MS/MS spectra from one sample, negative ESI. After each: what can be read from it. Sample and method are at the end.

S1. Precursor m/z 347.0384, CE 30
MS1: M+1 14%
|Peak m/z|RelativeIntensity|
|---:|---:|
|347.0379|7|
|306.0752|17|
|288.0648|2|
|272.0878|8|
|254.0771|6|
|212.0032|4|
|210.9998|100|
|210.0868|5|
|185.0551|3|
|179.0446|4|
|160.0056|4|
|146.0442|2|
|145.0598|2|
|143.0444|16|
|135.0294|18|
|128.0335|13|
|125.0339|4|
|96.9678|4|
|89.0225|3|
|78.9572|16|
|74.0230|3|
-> Likely formula C10H13N4O8P ([M-H]-, ion C10H12N4O8P-). (p = 0.99). Retention time: 8.1 min.
Candidates for C10H13N4O8P [M-H]-, with the chance of each: inosine 3'-monophosphate, O=P(O)(O)OC1C(CO)OC(n2cnc3c(O)ncnc32)C1O: 0.41; O=C1N=CN=C2C1N=CN2C1OC(CO)C(O)C1OP(=O)(O)O: 0.15; O=c1[nH]cnc2c1ncn2C1(P(=O)(O)O)OC(CO)C(O)C1O: 0.03; none of these: 0.41
Peaks: m/z 347.0379 C10H12N4O8P- (precursor); m/z 254.0771 C10H12N3O5- loss of NO3P; m/z 210.9998 C5H8O7P- loss of C5H4N4O; m/z 210.0868 C9H12N3O3- loss of CNO5P; m/z 179.0446 C8H7N2O3- loss of C2H5N2O5P; m/z 135.0294 C4H7O5-

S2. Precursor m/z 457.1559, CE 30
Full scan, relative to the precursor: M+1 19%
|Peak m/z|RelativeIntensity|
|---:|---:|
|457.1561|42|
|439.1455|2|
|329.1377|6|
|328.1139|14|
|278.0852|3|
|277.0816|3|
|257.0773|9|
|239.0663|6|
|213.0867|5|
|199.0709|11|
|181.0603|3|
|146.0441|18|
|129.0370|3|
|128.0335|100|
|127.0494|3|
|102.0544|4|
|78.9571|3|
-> Likely formula C18H26N4O10 ([M-H]-, ion C18H25N4O10-). Likely class: Polypeptides. (p = 0.97). Retention time: 8.1 min.
Candidates for C18H26N4O10 [M-H]-, with the chance of each: CC(NC(=O)C1CCC(=O)N1)C(=O)NC(CCC(=O)O)C(=O)NC(CCC(=O)O)C(=O)O (in silico): 0.20; none of these: 0.80
Peaks: m/z 457.1561 C18H25N4O10- (precursor); m/z 328.1139 C13H18N3O7- loss of C5H7NO3; m/z 257.0773 C10H13N2O6-; m/z 239.0663 C10H11N2O5-; m/z 213.0867 C9H13N2O4-; m/z 199.0709 C8H11N2O4-

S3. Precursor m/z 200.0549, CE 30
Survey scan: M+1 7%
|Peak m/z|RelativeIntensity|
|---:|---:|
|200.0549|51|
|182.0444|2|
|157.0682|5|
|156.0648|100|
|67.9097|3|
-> Ion formula C8H10NO5-; adduct and structure open. May be an in-source fragment. (p = 0.98). Retention time: 8.2 min.
Peaks: m/z 200.0549 C8H10NO5- (precursor); m/z 156.0648 C7H10NO3- loss of CO2

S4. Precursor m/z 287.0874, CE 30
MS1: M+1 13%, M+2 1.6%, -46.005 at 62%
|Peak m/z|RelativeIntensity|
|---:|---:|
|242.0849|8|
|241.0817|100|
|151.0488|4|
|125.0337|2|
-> Ion formula C11H15N2O7-; adduct and structure open. Likely class: Pyrimidine nucleosides. (p = 1.00). Retention time: 8.2 min.
Peaks: m/z 241.0817 C10H13N2O5- loss of CH2O2

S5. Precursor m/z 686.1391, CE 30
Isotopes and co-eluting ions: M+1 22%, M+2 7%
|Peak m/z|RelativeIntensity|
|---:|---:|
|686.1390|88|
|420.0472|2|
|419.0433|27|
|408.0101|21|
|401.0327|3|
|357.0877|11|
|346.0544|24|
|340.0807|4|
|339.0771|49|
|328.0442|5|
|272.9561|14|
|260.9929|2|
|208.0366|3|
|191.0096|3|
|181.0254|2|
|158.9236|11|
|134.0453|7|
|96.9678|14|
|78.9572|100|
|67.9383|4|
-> [M-H]-, C21H35N7O13P2S, n1(C2OC(COP(=O)(O)OP(=O)(O)OCC(C)(C)C(O)C(=O)NCCC(=O)NCCS)C(O)C2O)cnc2c(N)ncnc21, 3'-Dephosphocoenzyme A [level 2]. Class: Purine nucleotides. Retention time: 8.2 min.

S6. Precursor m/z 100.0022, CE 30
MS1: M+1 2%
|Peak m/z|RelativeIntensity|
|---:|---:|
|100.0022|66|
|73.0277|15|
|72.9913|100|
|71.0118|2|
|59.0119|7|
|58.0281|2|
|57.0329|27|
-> Unknown. Retention time: 8.2 min.

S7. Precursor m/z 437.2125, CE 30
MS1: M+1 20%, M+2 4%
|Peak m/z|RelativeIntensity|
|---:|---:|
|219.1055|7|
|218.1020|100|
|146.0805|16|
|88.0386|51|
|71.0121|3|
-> Ion formula C18H33N2O10-; adduct and structure open. Likely class: Organooxygen compounds. (p = 1.00). Retention time: 8.2 min.
Peaks: m/z 218.1020 C9H16NO5-; m/z 146.0805 C6H12NO3-

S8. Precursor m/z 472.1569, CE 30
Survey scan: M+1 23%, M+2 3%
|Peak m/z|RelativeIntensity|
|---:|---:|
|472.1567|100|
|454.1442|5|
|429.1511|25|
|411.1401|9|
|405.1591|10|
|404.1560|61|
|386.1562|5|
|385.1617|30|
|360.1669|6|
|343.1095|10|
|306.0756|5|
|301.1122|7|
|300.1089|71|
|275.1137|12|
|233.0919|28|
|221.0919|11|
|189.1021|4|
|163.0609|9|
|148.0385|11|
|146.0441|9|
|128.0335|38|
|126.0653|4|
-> Likely formula C20H23N7O7 ([M-H]-, ion C20H22N7O7-). Likely class: Carboxylic acids and derivatives. (p = 0.99). Retention time: 8.2 min.
Candidates for C20H23N7O7 [M-H]-, with the chance of each: N=c1nc(O)c2c([nH]1)N=CC(CNc1ccc(C(=O)NC(CCC(=O)O)C(=O)O)cc1)N2CO: 0.14; CN1C(=O)c2nc(N)nc(=O)n2CC1CNc1ccc(C(=O)NC(CCC(=O)O)C(=O)O)cc1: 0.07; Nc1nc(O)c2c(n1)NC(CNc1ccc(C(=O)NC(CCC(=O)O)C(=O)O)cc1)CN2C=O: 0.04; none of these: 0.75
Peaks: m/z 472.1567 C20H22N7O7- (precursor); m/z 454.1442 C20H20N7O6- loss of H2O; m/z 429.1511 C19H21N6O6- loss of HNCO; m/z 411.1401 C19H19N6O5- loss of CH3NO2; m/z 404.1560 C18H22N5O6- loss of C2N2O; m/z 386.1562 C17H20N7O4- loss of C3H2O3; m/z 385.1617 C18H21N6O4- loss of C2HNO3; m/z 300.1089 C14H14N5O3- loss of C6H8N2O4; m/z 275.1137 C13H15N4O3- loss of C7H7N3O4; m/z 233.0919 C12H13N2O3-; m/z 221.0919 C11H13N2O3-; m/z 189.1021 C11H13N2O-; m/z 148.0385 C6H4N4O-•

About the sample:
Species: Homo sapiens
Preparation in this study: Cell extracts dried and redissolved in 50% acetonitrile; UPLC HSS T3 column, water/acetonitrile with 0.1% formic acid gradient; Q-Exactive Plus, positive and negative ESI separately, m/z 70-1050.
Material: colorectal cancer cells
Strain: RKO
Genotype: SIRT3 knockdown (shSIRT3)
Treatment: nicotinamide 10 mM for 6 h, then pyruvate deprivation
Time: 72 h pyruvate deprivation
Method: negative mode, HSS T3 reversed phase
Project: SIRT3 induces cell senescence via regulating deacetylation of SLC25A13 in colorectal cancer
